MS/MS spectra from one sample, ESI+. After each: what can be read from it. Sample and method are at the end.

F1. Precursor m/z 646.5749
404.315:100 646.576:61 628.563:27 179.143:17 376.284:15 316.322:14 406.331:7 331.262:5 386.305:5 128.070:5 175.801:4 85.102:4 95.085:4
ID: Level 4: C41H75NO4 | [M+H]+. RT 12.7 min.
Assigned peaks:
  m/z 646.576 C41H76NO4+ (precursor)
  m/z 628.563 C41H74NO3+ loss of H2O
  m/z 406.331 C25H44NO3+
  m/z 404.315 C25H42NO3+
  m/z 376.284 C23H38NO3+
  m/z 331.262 C22H35O2+
  m/z 316.322 C19H42NO2+
  m/z 179.143 C12H19O+
  m/z 128.070 C6H10NO2+

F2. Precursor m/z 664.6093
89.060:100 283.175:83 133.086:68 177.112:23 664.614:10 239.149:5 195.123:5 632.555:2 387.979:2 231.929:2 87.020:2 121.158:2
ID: Unassigned. RT 12.4 min.

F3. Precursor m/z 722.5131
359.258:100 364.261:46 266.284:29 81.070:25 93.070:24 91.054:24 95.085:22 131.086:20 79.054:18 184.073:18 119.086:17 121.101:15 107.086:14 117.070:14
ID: Ion formula C41H73NO7P+; adduct and structure open. Class: Glycerophospholipids. RT 13.7 min.
Assigned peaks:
  m/z 359.258 C23H35O3+
  m/z 266.284 C18H36N+
  m/z 131.086 C10H11+
  m/z 121.101 C9H13+
  m/z 119.086 C9H11+
  m/z 117.070 C9H9+
  m/z 107.086 C8H11+
  m/z 95.085 C7H11+
  m/z 93.070 C7H9+
  m/z 91.054 C7H7+
  m/z 81.070 C6H9+
  m/z 79.054 C6H7+

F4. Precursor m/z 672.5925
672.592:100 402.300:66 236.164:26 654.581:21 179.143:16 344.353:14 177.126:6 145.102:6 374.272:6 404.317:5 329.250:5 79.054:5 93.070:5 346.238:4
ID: Ion formula probably C43H78NO4+. RT 13.5 min.
Assigned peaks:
  m/z 672.592 C43H78NO4+ (precursor)
  m/z 654.581 C43H76NO3+ loss of H2O
  m/z 404.317 C25H42NO3+
  m/z 402.300 C25H40NO3+
  m/z 346.238 C21H32NO3+
  m/z 344.353 C21H46NO2+
  m/z 236.164 C14H22NO2+
  m/z 179.143 C12H19O+
  m/z 177.126 C12H17O+
  m/z 145.102 C11H13+
  m/z 93.070 C7H9+
  m/z 79.054 C6H7+

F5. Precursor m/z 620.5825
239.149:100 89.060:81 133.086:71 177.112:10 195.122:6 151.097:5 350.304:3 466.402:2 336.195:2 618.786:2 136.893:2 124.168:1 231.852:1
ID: Not annotated. RT 12.5 min.

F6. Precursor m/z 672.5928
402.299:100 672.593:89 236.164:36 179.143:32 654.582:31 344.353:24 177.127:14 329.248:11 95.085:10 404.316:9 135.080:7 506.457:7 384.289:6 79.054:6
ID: Ion formula probably C43H78NO4+. RT 13.0 min.
Assigned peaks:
  m/z 672.593 C43H78NO4+ (precursor)
  m/z 654.582 C43H76NO3+ loss of H2O
  m/z 506.457 C32H60NO3+
  m/z 404.316 C25H42NO3+
  m/z 402.299 C25H40NO3+
  m/z 344.353 C21H46NO2+
  m/z 329.248 C22H33O2+
  m/z 236.164 C14H22NO2+
  m/z 179.143 C12H19O+
  m/z 177.127 C12H17O+
  m/z 135.080 C9H11O+
  m/z 95.085 C7H11+
  m/z 79.054 C6H7+

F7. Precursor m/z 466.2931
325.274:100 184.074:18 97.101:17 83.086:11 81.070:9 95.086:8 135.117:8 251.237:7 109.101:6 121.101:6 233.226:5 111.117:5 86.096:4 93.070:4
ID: Ion formula C22H45NO7P+; adduct and structure open. Class: Glycerophospholipids. RT 13.7 min.
Assigned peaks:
  m/z 325.274 C20H37O3+
  m/z 251.237 C17H31O+
  m/z 233.226 C17H29+
  m/z 135.117 C10H15+
  m/z 121.101 C9H13+
  m/z 111.117 C8H15+
  m/z 109.101 C8H13+
  m/z 97.101 C7H13+
  m/z 95.086 C7H11+
  m/z 93.070 C7H9+
  m/z 86.096 C5H12N+
  m/z 83.086 C6H11+
  m/z 81.070 C6H9+

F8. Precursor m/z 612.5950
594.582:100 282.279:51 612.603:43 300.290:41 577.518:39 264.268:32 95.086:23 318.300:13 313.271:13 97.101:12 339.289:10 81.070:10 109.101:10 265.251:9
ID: C38H78NO4+; most likely C38H77NO4 as [M+H]+. No structure assigned. Class: Sphingolipids. RT 13.4 min.
Assigned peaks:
  m/z 594.582 C38H76NO3+ loss of H2O
  m/z 318.300 C18H40NO3+
  m/z 300.290 C18H38NO2+
  m/z 282.279 C18H36NO+
  m/z 265.251 C18H33O+
  m/z 264.268 C18H34N+
  m/z 109.101 C8H13+
  m/z 97.101 C7H13+
  m/z 95.086 C7H11+
  m/z 81.070 C6H9+

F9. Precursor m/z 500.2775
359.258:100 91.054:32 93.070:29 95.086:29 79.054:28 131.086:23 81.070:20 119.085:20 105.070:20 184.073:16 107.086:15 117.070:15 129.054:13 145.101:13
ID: Ion formula C25H43NO7P+; adduct and structure open. Class: Glycerophospholipids. RT 13.7 min.
Assigned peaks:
  m/z 359.258 C23H35O3+
  m/z 145.101 C11H13+
  m/z 131.086 C10H11+
  m/z 129.054 C6H9O3+
  m/z 119.085 C9H11+
  m/z 117.070 C9H9+
  m/z 107.086 C8H11+
  m/z 105.070 C8H9+
  m/z 95.086 C7H11+
  m/z 93.070 C7H9+
  m/z 91.054 C7H7+
  m/z 81.070 C6H9+
  m/z 79.054 C6H7+

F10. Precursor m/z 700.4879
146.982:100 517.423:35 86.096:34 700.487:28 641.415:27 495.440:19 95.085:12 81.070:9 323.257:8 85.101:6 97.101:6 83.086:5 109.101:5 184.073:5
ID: Tentative: PC 28:0 (C36H72NO8P, [M+Na]+). Class: phosphatidylcholine. RT 13.7 min.
Assigned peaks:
  m/z 700.487 C36H72NNaO8P+ (precursor)
  m/z 146.982 C2H5NaO4P+
  m/z 109.101 C8H13+
  m/z 97.101 C7H13+
  m/z 95.085 C7H11+
  m/z 86.096 C5H12N+
  m/z 85.101 C6H13+
  m/z 83.086 C6H11+
  m/z 81.070 C6H9+

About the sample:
Sample origin: Tunicata
MS platform: 6545 Q-TOF LC/MS
Preparation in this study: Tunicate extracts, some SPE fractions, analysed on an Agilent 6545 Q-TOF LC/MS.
Method: Agilent 6545 Q-TOF LC/MS
Material: tunicate
Dataset: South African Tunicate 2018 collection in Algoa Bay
